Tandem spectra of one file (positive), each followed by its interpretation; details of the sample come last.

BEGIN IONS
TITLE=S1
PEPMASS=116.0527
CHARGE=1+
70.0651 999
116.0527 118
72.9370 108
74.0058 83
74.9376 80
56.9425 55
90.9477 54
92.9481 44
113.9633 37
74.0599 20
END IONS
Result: Ion formula C5H10NS+; adduct and structure open. Possibly formed in the source. Eluted at 3.5 min.
Fragment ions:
- 116.0527 C5H10NS+ (precursor)
- 74.0058 C2H4NS+ (C3H6 lost)
- 70.0651 C4H8N+ (CH2S lost)

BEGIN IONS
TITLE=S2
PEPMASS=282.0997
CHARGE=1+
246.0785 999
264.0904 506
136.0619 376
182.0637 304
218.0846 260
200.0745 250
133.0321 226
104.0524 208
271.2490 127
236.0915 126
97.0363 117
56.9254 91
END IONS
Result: C10H20NO6S+; most likely C10H19NO6S as [M+H]+. No structure assigned. Eluted at 3.6 min.
Structure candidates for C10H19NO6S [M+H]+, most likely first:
- CSCCC(NC(=O)C(O)CC(O)CO)C(=O)O (in silico) 6%
- CSCCC(NCC(=O)C(O)C(O)CO)C(=O)O 5%
- something else 89%
Fragment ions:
- 264.0904 C10H18NO5S+ (H2O lost)
- 246.0785 C10H16NO4S+ (2 H2O lost)
- 218.0846 C9H16NO3S+ (CH2O2 + H2O lost)
- 200.0745 C9H14NO2S+ (CH6O4 lost)
- 182.0637 C9H12NOS+
- 133.0321 C5H9O2S+
- 104.0524 C4H10NS+

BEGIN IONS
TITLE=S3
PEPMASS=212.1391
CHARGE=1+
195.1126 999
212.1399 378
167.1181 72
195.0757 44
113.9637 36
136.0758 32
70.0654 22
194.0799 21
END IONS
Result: Ion formula C10H18N3O2+; adduct and structure open. Eluted at 3.7 min.
Fragment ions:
- 212.1399 C10H18N3O2+ (precursor)
- 195.1126 C10H15N2O2+ (NH3 lost)
- 167.1181 C9H15N2O+ (CH3NO lost)

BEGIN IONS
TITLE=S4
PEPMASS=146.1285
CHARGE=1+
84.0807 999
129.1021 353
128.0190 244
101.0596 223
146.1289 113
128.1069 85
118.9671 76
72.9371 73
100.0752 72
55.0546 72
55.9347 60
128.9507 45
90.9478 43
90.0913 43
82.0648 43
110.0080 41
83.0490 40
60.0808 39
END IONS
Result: C6H16N3O+; most likely C6H15N3O as [M+H]+. No structure assigned. Eluted at 3.9 min.
Structure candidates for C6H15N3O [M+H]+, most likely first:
- Lysinamide, NCCCCC(N)C(N)=O 48%
- something else 52%
Fragment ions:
- 146.1289 C6H16N3O+ (precursor)
- 129.1021 C6H13N2O+ (NH3 lost)
- 100.0752 C5H10NO+ (CH6N2 lost)
- 90.0913 C4H12NO+ (C2H4N2 lost)
- 84.0807 C5H10N+ (CH6N2O lost)
- 82.0648 C5H8N+ (CH8N2O lost)
- 55.0546 C4H7+ (C2H9N3O lost)

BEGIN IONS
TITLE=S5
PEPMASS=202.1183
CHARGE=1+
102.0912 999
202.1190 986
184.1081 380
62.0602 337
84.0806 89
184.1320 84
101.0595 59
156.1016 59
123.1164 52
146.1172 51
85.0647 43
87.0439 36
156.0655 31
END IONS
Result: Ion formula C8H16N3O3+; adduct and structure open. Eluted at 4.3 min.
Fragment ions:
- 202.1190 C8H16N3O3+ (precursor)
- 184.1081 C8H14N3O2+ (H2O lost)
- 146.1172 C7H16NO2+ (CN2O lost)
- 102.0912 C5H12NO+
- 101.0595 C5H9O2+
- 85.0647 C5H9O+
- 84.0806 C5H10N+
- 62.0602 C2H8NO+

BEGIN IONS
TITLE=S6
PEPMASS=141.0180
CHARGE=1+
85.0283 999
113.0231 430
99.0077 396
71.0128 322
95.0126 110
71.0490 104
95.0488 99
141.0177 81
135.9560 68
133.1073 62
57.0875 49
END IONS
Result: Ion formula C6H5O4+; adduct and structure open. Eluted at 4.3 min.
Fragment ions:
- 141.0177 C6H5O4+ (precursor)
- 113.0231 C5H5O3+ (CO lost)
- 99.0077 C4H3O3+ (C2H2O lost)
- 95.0126 C5H3O2+ (CH2O2 lost)
- 85.0283 C4H5O2+ (C2O2 lost)
- 71.0128 C3H3O2+ (C3H2O2 lost)

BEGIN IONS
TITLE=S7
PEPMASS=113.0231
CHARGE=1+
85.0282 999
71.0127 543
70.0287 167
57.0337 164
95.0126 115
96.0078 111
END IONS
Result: Ion formula C5H5O3+; adduct and structure open. Eluted at 4.3 min.
Fragment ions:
- 95.0126 C5H3O2+ (H2O lost)
- 85.0282 C4H5O2+ (CO lost)
- 71.0127 C3H3O2+ (C2H2O lost)
- 57.0337 C3H5O+ (C2O2 lost)

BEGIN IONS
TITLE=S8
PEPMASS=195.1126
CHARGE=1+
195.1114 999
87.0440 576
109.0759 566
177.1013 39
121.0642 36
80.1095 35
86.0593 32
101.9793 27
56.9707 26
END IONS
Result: Ion formula C10H15N2O2+; adduct and structure open. Eluted at 4.3 min.
Fragment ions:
- 195.1114 C10H15N2O2+ (precursor)
- 177.1013 C10H13N2O+ (H2O lost)
- 121.0642 C8H9O+ (C2H6N2O lost)
- 109.0759 C6H9N2+ (C4H6O2 lost)
- 87.0440 C4H7O2+
- 86.0593 C4H8NO+

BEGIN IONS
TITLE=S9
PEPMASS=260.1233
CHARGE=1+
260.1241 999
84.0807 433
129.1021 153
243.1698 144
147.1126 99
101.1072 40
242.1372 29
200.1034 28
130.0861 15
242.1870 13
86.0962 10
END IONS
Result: Ion formula C10H18N3O5+; adduct and structure open. Likely class: Carboxylic acids and derivatives. Eluted at 4.4 min.
Fragment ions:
- 260.1241 C10H18N3O5+ (precursor)
- 200.1034 C8H14N3O3+ (C2H4O2 lost)
- 147.1126 C6H15N2O2+
- 129.1021 C6H13N2O+
- 101.1072 C5H13N2+
- 84.0807 C5H10N+

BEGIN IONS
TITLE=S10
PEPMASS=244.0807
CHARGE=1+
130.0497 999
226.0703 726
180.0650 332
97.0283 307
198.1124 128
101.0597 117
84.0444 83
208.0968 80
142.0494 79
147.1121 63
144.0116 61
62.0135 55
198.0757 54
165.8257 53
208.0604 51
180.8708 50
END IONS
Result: C10H14NO6+; most likely C10H13NO6 as [M+H]+. No structure assigned. Likely class: Carboxylic acids and derivatives. Eluted at 4.6 min.
Fragment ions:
- 226.0703 C10H12NO5+ (H2O lost)
- 208.0604 C10H10NO4+ (2 H2O lost)
- 198.0757 C9H12NO4+ (CH2O2 lost)
- 180.0650 C9H10NO3+ (CH2O2 + H2O lost)
- 142.0494 C6H8NO3+
- 130.0497 C5H8NO3+
- 101.0597 C5H9O2+
- 97.0283 C5H5O2+
- 84.0444 C4H6NO+

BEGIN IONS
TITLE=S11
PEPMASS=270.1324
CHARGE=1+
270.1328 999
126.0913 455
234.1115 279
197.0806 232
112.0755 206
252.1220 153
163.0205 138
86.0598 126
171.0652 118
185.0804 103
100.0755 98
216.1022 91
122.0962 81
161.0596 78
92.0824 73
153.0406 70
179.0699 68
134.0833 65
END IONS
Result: C13H20NO5+ fits the precursor and fragments; [M+H]+ of C13H19NO5. Structure not assigned. Eluted at 4.9 min.
Fragment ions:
- 270.1328 C13H20NO5+ (precursor)
- 252.1220 C13H18NO4+ (H2O lost)
- 234.1115 C13H16NO3+ (2 H2O lost)
- 216.1022 C13H14NO2+ (3 H2O lost)
- 197.0806 C10H13O4+ (C3H7NO lost)
- 185.0804 C9H13O4+ (C4H7NO lost)
- 179.0699 C10H11O3+ (C3H9NO2 lost)
- 171.0652 C8H11O4+ (C5H9NO lost)
- 161.0596 C10H9O2+
- 126.0913 C7H12NO+
- 122.0962 C8H12N+
- 112.0755 C6H10NO+
- 100.0755 C5H10NO+
- 86.0598 C4H8NO+

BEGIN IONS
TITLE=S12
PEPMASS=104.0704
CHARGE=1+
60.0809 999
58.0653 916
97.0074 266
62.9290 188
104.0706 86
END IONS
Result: C4H10NO2+; most likely C4H9NO2 as [M+H]+. No structure assigned. Eluted at 5.0 min.
Structure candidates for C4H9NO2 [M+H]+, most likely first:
- N-Ethylglycine, CCNCC(=O)O 35%
- Dimethylglycine, CN(C)CC(=O)O 11%
- 3-amino-1-hydroxybutan-2-one, CC(N)C(=O)CO 6%
- Methyl L-alaninate, COC(=O)C(C)N 5%
- something else 43%
Fragment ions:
- 104.0706 C4H10NO2+ (precursor)
- 60.0809 C3H10N+ (CO2 lost)
- 58.0653 C3H8N+ (CH2O2 lost)

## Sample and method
Source: Homo sapiens
This injection: material: stool; treatment: vegan diet; method: LC-MS/MS positive, data-dependent MS2 setting IE2; extract: wet
Project: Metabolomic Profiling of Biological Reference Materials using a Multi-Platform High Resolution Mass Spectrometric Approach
Keywords: Metabolomics, Biofluid
Accession: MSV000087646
